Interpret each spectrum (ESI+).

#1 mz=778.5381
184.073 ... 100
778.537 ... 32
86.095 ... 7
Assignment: [M+H]+ of PC 36:6, C44H76NO8P (rule-based lipid annotation). It comes off at 589 s.

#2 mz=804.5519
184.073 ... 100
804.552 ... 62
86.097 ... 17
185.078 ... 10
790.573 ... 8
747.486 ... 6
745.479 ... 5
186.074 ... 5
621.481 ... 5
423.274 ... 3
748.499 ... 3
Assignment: [M+H]+ of PC 38:7, C46H78NO8P. Confidence 0.95. It comes off at 590 s.

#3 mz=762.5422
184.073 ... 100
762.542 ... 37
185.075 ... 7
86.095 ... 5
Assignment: ether phosphatidylcholine; PC O-36:7; C44H76NO7P; [M+H]+. It comes off at 591 s.

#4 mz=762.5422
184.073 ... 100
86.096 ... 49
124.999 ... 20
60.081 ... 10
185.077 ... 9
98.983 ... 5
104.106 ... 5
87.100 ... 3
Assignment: Level 3: PC O-36:7 | C44H76NO7P | [M+H]+. It comes off at 591 s.

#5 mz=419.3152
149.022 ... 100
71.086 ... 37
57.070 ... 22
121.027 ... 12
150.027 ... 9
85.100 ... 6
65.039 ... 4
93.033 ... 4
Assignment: [M+H]+ of Diisononyl phthalate (C26H42O4); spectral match. CC(C)CCCCCCOC(=O)c1ccccc1C(=O)OCCCCCCC(C)C No standard was run, so an isomer is possible. It comes off at 593 s.

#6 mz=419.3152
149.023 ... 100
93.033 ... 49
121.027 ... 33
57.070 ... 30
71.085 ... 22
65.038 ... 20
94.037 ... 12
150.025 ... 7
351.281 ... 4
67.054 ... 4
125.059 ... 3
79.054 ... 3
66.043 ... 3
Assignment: Putatively Diisononyl phthalate (C26H42O4, [M+H]+): CC(C)CCCCCCOC(=O)c1ccccc1C(=O)OCCCCCCC(C)C Regioisomers cannot be ruled out by MS2. (Benzenoids > Benzene and substituted derivatives). It comes off at 593 s.

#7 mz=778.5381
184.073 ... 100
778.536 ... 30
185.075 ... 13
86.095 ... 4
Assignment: Fragments are those of a phosphatidylcholine. Mass fits PC 36:6, C44H76NO8P, as [M+H]+. It comes off at 593 s.

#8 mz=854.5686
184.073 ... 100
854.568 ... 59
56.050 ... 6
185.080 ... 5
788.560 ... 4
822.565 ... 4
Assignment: Lipid: PC 42:10 (C50H80NO8P, [M+H]+). Sum composition; the individual chains are not resolved. It comes off at 594 s.

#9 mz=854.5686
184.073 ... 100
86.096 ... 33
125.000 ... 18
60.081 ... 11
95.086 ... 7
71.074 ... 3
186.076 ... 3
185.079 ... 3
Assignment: Fragments: 125.000 C2H6O4P+, 95.086 C7H11+, 86.096 C5H12N+, 60.081 C3H10N+. Lipid: PC 42:10 (C50H80NO8P, [M+H]+). It comes off at 594 s.

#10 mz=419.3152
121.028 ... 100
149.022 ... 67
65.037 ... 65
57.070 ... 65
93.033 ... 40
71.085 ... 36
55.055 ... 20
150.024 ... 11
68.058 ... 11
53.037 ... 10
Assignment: Fragment formulas: 121.028 C7H5O2+, 93.033 C6H5O+, 71.085 C5H11+, 57.070 C4H9+. Level 2: Diisononyl phthalate | C26H42O4 | [M+H]+ | CC(C)CCCCCCOC(=O)c1ccccc1C(=O)OCCCCCCC(C)C Isomers are not excluded. It comes off at 596 s.

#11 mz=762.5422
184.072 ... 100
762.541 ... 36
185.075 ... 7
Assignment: Lipid: PC O-36:7 (C44H76NO7P, [M+H]+). It comes off at 597 s.

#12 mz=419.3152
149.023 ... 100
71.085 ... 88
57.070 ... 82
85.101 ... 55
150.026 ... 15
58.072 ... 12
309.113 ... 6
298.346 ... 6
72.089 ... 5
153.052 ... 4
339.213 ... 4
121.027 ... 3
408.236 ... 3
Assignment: Diisononyl phthalate, C26H42O4, [M+H]+, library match (level 2). SMILES c1cccc(C(=O)OCCCCCCC(C)C)c1C(=O)OCCCCCCC(C)C Isomers are not excluded. Belongs to Benzene and substituted derivatives. It comes off at 598 s.

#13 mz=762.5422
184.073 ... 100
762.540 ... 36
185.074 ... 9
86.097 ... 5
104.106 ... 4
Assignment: Level 3: PC O-36:7 | C44H76NO7P | [M+H]+. It comes off at 599 s.

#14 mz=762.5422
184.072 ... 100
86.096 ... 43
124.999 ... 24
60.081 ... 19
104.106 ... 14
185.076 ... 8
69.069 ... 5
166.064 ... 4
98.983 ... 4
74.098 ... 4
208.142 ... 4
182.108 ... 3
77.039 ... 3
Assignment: Lipid: PC O-36:7 (C44H76NO7P, [M+H]+). It comes off at 599 s.

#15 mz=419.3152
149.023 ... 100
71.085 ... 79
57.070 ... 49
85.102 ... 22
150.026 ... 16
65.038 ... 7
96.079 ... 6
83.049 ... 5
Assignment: Level 2: Diisononyl phthalate | C26H42O4 | [M+H]+ | C(CCCCOC(=O)c1ccccc1C(=O)OCCCCCCC(C)C)CC(C)C Alternative with the same formula: Maxacalcitol (C=C1C(=CC=C2CCCC3(C)C2CCC3C(C)OCCC(C)(C)O)CC(O)CC1O). It comes off at 600 s.

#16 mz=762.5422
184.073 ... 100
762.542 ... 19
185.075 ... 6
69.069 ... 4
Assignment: Level 3: PC O-36:7 | C44H76NO7P | [M+H]+. It comes off at 600 s.

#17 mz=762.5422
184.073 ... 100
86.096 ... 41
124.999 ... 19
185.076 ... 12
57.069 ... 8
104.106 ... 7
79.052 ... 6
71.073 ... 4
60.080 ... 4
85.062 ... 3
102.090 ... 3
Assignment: Level 3: PC O-36:7 | C44H76NO7P | [M+H]+. It comes off at 600 s.

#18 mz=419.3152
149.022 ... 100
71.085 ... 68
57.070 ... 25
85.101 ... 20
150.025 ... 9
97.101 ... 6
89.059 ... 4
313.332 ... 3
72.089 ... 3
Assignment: Fragment formulas: 149.022 C8H5O3+, 85.101 C6H13+, 71.085 C5H11+, 57.070 C4H9+. The ion is best explained as C26H43O4+. It comes off at 601 s.

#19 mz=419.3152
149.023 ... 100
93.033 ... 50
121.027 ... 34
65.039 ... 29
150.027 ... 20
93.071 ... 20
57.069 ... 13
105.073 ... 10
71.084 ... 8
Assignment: Diisononyl phthalate, C26H42O4, [M+H]+, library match (level 2). SMILES CC(C)CCCCCCOC(=O)c1ccccc1C(=O)OCCCCCCC(C)C Isomers are not excluded. (Benzenoids / Benzene and substituted derivatives). It comes off at 601 s.

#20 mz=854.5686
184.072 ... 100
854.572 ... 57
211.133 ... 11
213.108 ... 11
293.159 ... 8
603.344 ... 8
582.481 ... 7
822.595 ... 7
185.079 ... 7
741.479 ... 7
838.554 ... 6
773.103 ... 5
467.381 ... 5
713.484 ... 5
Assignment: Fragments: 603.344 C34H52O7P+, 211.133 C12H19O3+. [M+H]+ of PC 42:10, C50H80NO8P (rule-based lipid annotation). It comes off at 602 s.

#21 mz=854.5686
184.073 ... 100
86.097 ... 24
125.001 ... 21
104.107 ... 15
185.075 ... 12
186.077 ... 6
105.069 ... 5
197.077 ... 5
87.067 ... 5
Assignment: [M+H]+ of PC 42:10, C50H80NO8P. Confidence 0.95. It comes off at 602 s.

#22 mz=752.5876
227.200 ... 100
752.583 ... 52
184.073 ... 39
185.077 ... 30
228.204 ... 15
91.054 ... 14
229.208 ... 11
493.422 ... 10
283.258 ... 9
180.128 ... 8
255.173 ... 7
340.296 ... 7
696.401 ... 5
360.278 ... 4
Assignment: No confident match or formula. It comes off at 602 s.

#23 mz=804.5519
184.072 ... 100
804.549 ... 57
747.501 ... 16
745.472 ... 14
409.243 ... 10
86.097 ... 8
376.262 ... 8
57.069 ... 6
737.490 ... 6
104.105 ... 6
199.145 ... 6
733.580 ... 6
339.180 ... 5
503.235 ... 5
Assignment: phosphatidylcholine; PC 38:7; C46H78NO8P; [M+H]+. It comes off at 603 s.

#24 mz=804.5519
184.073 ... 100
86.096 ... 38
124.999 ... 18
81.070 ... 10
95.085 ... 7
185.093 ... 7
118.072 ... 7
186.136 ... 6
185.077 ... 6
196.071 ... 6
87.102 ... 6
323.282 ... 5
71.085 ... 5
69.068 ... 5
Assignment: Main product ions: 185.093 C6H18O4P+, 95.085 C7H11+, 86.096 C5H12N+, 81.070 C6H9+, 71.085 C5H11+. Likely formula C46H78NO8P ([M+H]+, ion C46H79NO8P+). Likely class: Glycerophospholipids. Confidence 0.92. It comes off at 603 s.

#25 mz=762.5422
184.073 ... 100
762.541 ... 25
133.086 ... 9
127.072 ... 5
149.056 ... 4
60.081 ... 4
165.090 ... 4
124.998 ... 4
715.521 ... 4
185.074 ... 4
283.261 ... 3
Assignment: Assigned ions: 165.090 C10H13O2+, 60.081 C3H10N+. Lipid: PC O-36:7 (C44H76NO7P, [M+H]+). It comes off at 603 s.

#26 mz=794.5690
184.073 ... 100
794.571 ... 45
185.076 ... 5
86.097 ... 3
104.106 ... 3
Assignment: Composition C45H81NO8P+; not identified further. Likely class: Glycerophospholipids. Confidence 1.00. It comes off at 604 s.

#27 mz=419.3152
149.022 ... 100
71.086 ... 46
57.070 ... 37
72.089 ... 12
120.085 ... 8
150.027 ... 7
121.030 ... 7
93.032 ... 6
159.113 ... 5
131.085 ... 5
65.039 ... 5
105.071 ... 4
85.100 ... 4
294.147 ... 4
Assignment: [M+H]+ of Diisononyl phthalate (C26H42O4); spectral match. CC(C)CCCCCCOC(=O)c1ccccc1C(=O)OCCCCCCC(C)C A positional isomer or stereoisomer could give the same spectrum. (Benzene and substituted derivatives). It comes off at 604 s.

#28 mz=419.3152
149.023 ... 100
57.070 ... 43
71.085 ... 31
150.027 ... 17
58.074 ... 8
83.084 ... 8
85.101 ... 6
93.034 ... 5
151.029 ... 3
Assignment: Fragment formulas: 149.023 C8H5O3+, 93.034 C6H5O+, 85.101 C6H13+, 71.085 C5H11+, 57.070 C4H9+. [M+H]+, C26H42O4, CC(C)CCCCCCOC(=O)c1ccccc1C(=O)OCCCCCCC(C)C, Diisononyl phthalate [level 2] Regioisomers cannot be ruled out by MS2. Compound class: Benzenoids > Benzene and substituted derivatives. It comes off at 605 s.

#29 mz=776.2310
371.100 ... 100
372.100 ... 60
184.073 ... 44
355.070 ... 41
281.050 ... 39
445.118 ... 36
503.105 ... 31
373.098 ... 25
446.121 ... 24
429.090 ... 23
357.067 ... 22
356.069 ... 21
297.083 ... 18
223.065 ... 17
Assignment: Not annotated. It comes off at 605 s.

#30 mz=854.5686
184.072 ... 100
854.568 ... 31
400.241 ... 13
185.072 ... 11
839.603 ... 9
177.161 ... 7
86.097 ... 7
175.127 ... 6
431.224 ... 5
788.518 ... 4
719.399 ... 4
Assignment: [M+H]+ of PC 42:10, C50H80NO8P (rule-based lipid annotation). It comes off at 606 s.

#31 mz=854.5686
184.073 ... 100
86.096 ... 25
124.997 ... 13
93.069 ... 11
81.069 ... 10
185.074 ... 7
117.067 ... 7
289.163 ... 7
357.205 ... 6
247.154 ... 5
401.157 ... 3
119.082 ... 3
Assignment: [M+H]+ of PC 42:10, C50H80NO8P (rule-based lipid annotation). It comes off at 606 s.

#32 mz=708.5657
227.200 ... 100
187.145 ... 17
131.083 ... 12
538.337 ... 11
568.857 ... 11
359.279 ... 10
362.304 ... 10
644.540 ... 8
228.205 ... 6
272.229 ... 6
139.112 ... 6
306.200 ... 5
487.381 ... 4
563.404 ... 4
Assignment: Not annotated. It comes off at 607 s.

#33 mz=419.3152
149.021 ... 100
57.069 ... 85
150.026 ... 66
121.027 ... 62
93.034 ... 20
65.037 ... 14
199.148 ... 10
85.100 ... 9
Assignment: Peaks explained: 93.034 C6H5O+, 57.069 C4H9+. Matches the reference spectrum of Diisononyl phthalate. Formula C26H42O4, ion [M+H]+, structure CC(C)CCCCCCOC(=O)c1ccccc1C(=O)OCCCCCCC(C)C. A positional isomer or stereoisomer could give the same spectrum. Compound class: Benzenoids / Benzene and substituted derivatives. It comes off at 617 s.

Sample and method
Sample origin: Tunicata
Acquired on: 6545 Q-TOF LC/MS
Study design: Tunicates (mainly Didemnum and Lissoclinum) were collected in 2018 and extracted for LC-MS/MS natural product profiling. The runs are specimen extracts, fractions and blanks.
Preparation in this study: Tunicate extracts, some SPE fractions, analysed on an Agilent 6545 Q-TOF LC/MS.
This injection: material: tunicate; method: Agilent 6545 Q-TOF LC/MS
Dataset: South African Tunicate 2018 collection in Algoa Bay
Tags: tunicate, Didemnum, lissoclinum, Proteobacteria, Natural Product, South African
